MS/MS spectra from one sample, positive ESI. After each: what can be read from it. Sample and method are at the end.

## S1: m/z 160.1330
160.133,100.0 (C8H18NO2+ (precursor)) / 158.115,1.9 / 118.061,1.9 / 101.059,53.9 (C5H9O2+) / 100.075,4.0 (C5H10NO+) / 96.079,2.3 (C6H10N+) / 86.097,9.1 (C5H12N+) / 84.081,1.8
83.050,25.8 (C5H7O+) / 60.081,8.6 (C3H10N+) / 59.051,2.3 (C3H7O+) / 58.065,3.5 (C3H8N+)
-> Composition C8H18NO2+; not identified further. Confidence 1.00. Eluted at 0.3 min.

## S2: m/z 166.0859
166.086,3.3 (C9H12NO2+ (precursor)) / 122.097,4.0 / 121.085,4.5 / 120.080,100.0 (C8H10N+ phenylalanine immonium) / 118.063,3.3 / 107.048,5.3 (C7H7O+) / 105.043,10.7 / 104.057,5.8
103.054,66.8 (C8H7+) / 95.049,4.9 (C6H7O+) / 93.068,4.8 (C7H9+ (*Cc1ccccc1)) / 84.959,3.7 / 79.055,4.1 (C6H7+ (*c1ccccc1)) / 77.039,4.2
-> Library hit: Phenylalanine; C9H11NO2; [M+H]+; NC(Cc1ccccc1)C(=O)O. Eluted at 0.5 min.

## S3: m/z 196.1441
179.116,17.4 / 174.981,27.3 / 156.974,8.1 / 151.123,12.7 (C9H15N2+) / 147.032,5.7 / 138.963,8.4 / 137.108,7.8 (C8H13N2+) / 137.027,5.3
135.043,9.1 / 112.087,33.0 (C5H10N3+) / 107.046,5.7 / 96.067,9.3 / 95.060,100.0 (C5H7N2+) / 83.060,6.3 (C4H7N2+)
-> Likely formula C10H17N3O ([M+H]+, ion C10H18N3O+). Confidence 0.95. Eluted at 0.7 min.

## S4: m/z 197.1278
180.117,9.5 / 179.117,100.0 (C10H15N2O+) / 176.979,18.1 / 174.981,40.1 / 156.974,21.5 / 151.122,89.5 (C9H15N2+) / 138.965,14.0 / 137.108,18.0 (C8H13N2+)
134.095,10.9 (C9H12N+) / 109.075,9.2 (C6H9N2+) / 96.068,11.1 / 95.060,36.8 (C5H7N2+) / 82.051,31.8 / 81.044,14.4 (C4H5N2+)
-> Likely formula C10H16N2O2 ([M+H]+, ion C10H17N2O2+). Confidence 0.96. Eluted at 0.9 min.
Possible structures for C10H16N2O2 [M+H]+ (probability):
- 7-(1H-imidazol-2-yl)heptanoic acid, O=C(O)CCCCCCc1ncc[nH]1: 15%
- 7-(1H-imidazol-5-yl)heptanoic acid, O=C(O)CCCCCCc1cnc[nH]1: 8%
- none of these: 77%

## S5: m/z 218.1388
215.023,22.5 / 197.010,16.4 / 183.100,33.1 (C10H15O3+) / 165.091,17.9 (C10H13O2+) / 155.107,30.4 (C9H15O2+) / 144.080,76.9 / 141.091,37.9 (C8H13O2+) / 137.095,21.5 (C9H13O+)
127.074,16.6 (C7H11O2+) / 125.060,23.4 (C7H9O2+) / 123.080,25.1 (C8H11O+) / 99.043,100.0 (C5H7O2+) / 97.064,13.0 (C6H9O+) / 95.048,12.3 (C6H7O+)
-> Likely formula C10H16O4 ([M+NH4]+, ion C10H20NO4+). Confidence 0.97. Eluted at 1.5 min.
Possible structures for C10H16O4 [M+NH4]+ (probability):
- 6,9-dioxo-decanoic acid, CC(=O)CCC(=O)CCCCC(=O)O: 32%
- 4-acetyl-4-hydroxyoctane-2,7-dione, CC(=O)CCC(O)(CC(C)=O)C(C)=O: 3%
- none of these: 65%

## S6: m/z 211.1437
211.144,23.1 (C11H19N2O2+ (precursor)) / 193.133,100.0 (C11H17N2O+) / 174.985,8.8 / 165.139,38.0 (C10H17N2+) / 149.059,27.3 / 142.985,10.1 / 133.978,13.5 / 110.081,7.9
109.075,15.2 (C6H9N2+) / 105.033,87.5 (C7H5O+) / 96.067,28.2 / 95.059,13.0 (C5H7N2+) / 84.959,24.0 / 77.039,8.0 (C6H5+)
-> Likely formula C11H18N2O2 ([M+H]+, ion C11H19N2O2+). Confidence 0.97. Eluted at 1.8 min.
Possible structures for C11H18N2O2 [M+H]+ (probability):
- 8-(1H-imidazol-2-yl)octanoic acid, O=C(O)CCCCCCCc1ncc[nH]1: 14%
- 8-(1H-imidazol-5-yl)octanoic acid, O=C(O)CCCCCCCc1cnc[nH]1: 7%
- 7-(1-methylimidazol-2-yl)heptanoic acid, Cn1ccnc1CCCCCCC(=O)O: 4%
- none of these: 75%

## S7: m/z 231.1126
215.083,8.7 / 182.085,12.9 / 168.080,30.4 (C12H10N+) / 167.070,7.4 / 158.096,100.0 (C11H12N+) / 157.087,16.8 / 154.062,12.3 / 147.091,7.3
146.059,16.6 (C9H8NO+) / 144.078,15.7 / 143.072,35.7 / 130.066,21.1 (C9H8N+) / 118.064,8.1 (C8H8N+) / 105.034,7.8
-> Formula C13H14N2O2, ion [M+H]+. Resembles Tetrahydroharman-3-carboxylic acid (CC1NC(C(=O)O)Cc2c1[nH]c1ccccc21) but not peak for peak; possibly an isomer. Eluted at 2.4 min.

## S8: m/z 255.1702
255.170,67.5 (C13H23N2O3+ (precursor)) / 252.961,15.8 / 238.162,8.1 / 237.160,64.0 (C13H21N2O2+) / 234.951,38.4 / 220.152,8.1 / 219.149,100.0 (C13H19N2O+) / 216.939,5.4
198.930,4.8 / 191.155,48.3 (C12H19N2+) / 122.083,4.6 / 121.076,10.2 (C7H9N2+) / 108.068,22.4 / 107.060,10.4 (C6H7N2+)
-> Likely formula C13H22N2O3 ([M+H]+, ion C13H23N2O3+). Class: Hydroxy acids and derivatives. Confidence 0.98. Eluted at 2.4 min.

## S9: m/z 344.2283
327.201,18.0 (C14H31O8+) / 283.175,6.1 (C12H27O7+ (*OCCOCCOCCOCCOCCOCCO)) / 241.040,5.8 / 239.152,5.2 / 221.139,5.2 / 195.122,5.2 (C8H19O5+ (*OCCOCCOCCOCCO)) / 177.112,29.2 (C8H17O4+ (*CCOCCOCCOCCO)) / 164.082,3.6
163.076,15.4 (C10H11O2+) / 134.088,4.9 / 133.086,100.0 (C6H13O3+ (*CCOCCOCCO)) / 105.034,9.1 (C7H5O+) / 90.063,4.7 / 89.059,90.6 (C4H9O2+ (*CCOCCO))
-> [M+NH4]+ of C14H30O8: heptaethylene glycol, OCCOCCOCCOCCOCCOCCOCCO. Confidence 0.93. Eluted at 2.6 min.
Possible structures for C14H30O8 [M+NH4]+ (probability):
- heptaethylene glycol, OCCOCCOCCOCCOCCOCCOCCO: 93%
- none of these: 7%

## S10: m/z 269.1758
267.162,43.6 / 251.175,89.7 / 233.163,39.8 / 193.123,40.3 (C12H17O2+) / 179.106,56.9 (C11H15O2+) / 173.133,46.7 (C13H17+) / 147.116,55.2 (C11H15+) / 145.101,44.8 (C11H13+)
135.080,37.5 (C9H11O+) / 133.101,100.0 (C10H13+) / 119.086,40.5 (C9H11+) / 109.101,42.4 (C8H13+) / 107.085,53.2 (C8H11+) / 105.069,59.2 (C8H9+)
-> Likely formula C15H24O4 ([M+H]+, ion C15H25O4+). Confidence 0.91. Eluted at 2.7 min.
Possible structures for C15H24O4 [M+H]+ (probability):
- CC1CCC2C(C)COC3OC4(C)CCC1C32OO4: 7%
- CC1CCC2C(C)(C)OC3OC4(C)CCC1C32OO4: 5%
- Deoxydihydro-artemisinin, CC1CCC2C(C)C(O)OC3OC4(C)CCC1C32O4: 4%
- none of these: 84%

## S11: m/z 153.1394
153.139,100.0 (C9H17N2+ (precursor)) / 109.076,26.7 (C6H9N2+) / 97.072,4.3 / 96.068,83.2 / 95.061,22.6 (C5H7N2+) / 83.060,6.2 (C4H7N2+) / 81.046,3.7 (C4H5N2+)
-> Composition C9H17N2+; not identified further. Confidence 1.00. Eluted at 3.0 min.

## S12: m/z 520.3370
504.314,4.3 / 503.312,17.7 (C22H47O12+) / 221.140,7.4 (C10H21O5+ (*CCOCCOCCOCCOCCO)) / 178.116,4.3 / 177.113,41.1 (C8H17O4+ (*CCOCCOCCOCCO)) / 175.098,4.0 (C8H15O4+) / 134.090,8.1 / 133.087,100.0 (C6H13O3+ (*CCOCCOCCO))
131.071,3.7 (C6H11O3+) / 90.064,3.4 / 89.060,74.1 (C4H9O2+ (*CCOCCO)) / 87.044,5.3 (C4H7O2+)
-> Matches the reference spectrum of undecaethylene glycol. Formula C22H46O12, ion [M+NH4]+, structure O(CCOCCOCCOCCO)CCOCCOCCOCCOCCOCCOCCO. Eluted at 3.2 min.

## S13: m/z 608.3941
592.370,8.2 / 591.369,22.1 / 381.139,19.0 / 367.213,9.6 / 365.142,21.6 / 363.132,11.1 / 348.164,8.0 / 347.163,49.1
268.165,11.5 / 267.160,94.0 (C15H23O4+) / 221.143,8.0 / 177.115,43.2 / 133.088,100.0 (C6H13O3+) / 89.061,64.2 (C4H9O2+)
-> Composition C26H58NO14+; not identified further. Confidence 1.00. Eluted at 3.4 min.

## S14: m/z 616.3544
533.315,10.6 / 532.310,32.1 / 514.298,12.0 / 314.281,22.4 / 313.278,100.0 / 294.077,7.0 / 220.039,7.3 / 206.105,7.4
189.097,5.2 / 188.094,41.4 (C8H14NO4+) / 170.082,6.1 (C8H12NO3+) / 152.072,13.3 (C8H10NO2+) / 140.072,10.0 (C7H10NO2+) / 122.061,7.8 (C7H8NO+)
-> Likely formula C27H54NO12P ([M+H]+, ion C27H55NO12P+). Confidence 0.92. Eluted at 6.3 min.
Possible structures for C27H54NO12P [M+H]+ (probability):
- CCCCCCCCCCCCCCCC(=O)OCC(O)COP(=O)(O)OCCNCC1(O)OCC(O)C(O)C1O: 41%
- CCCCCCCCCCCCCCCC(=O)OC(CO)COP(=O)(O)OCCNCC1(O)OCC(O)C(O)C1O: 13%
- none of these: 46%

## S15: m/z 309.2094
307.217,3.5 / 291.201,4.7 / 263.205,5.0 / 194.127,4.4 / 193.125,27.5 (C12H17O2+) / 179.109,16.2 / 166.096,7.5 / 165.093,100.0 (C10H13O2+)
163.078,4.4 / 151.114,3.5 / 149.061,7.9 (C9H9O2+) / 123.046,6.4 (C7H7O2+) / 107.087,3.8 / 105.035,9.9 (C7H5O+)
-> Likely formula C18H28O4 ([M+H]+, ion C18H29O4+). Confidence 0.95. Eluted at 6.4 min.

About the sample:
Source: Homo sapiens
MS platform: impact
Study design: Untargeted LC-MS/MS metabolomics of human urine and stool samples from people with type 1 diabetes and non-diabetic controls, with normal or overweight status. The design supports comparing disease groups and body-weight groups.
Method: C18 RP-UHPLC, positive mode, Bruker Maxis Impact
Material: Stool
Data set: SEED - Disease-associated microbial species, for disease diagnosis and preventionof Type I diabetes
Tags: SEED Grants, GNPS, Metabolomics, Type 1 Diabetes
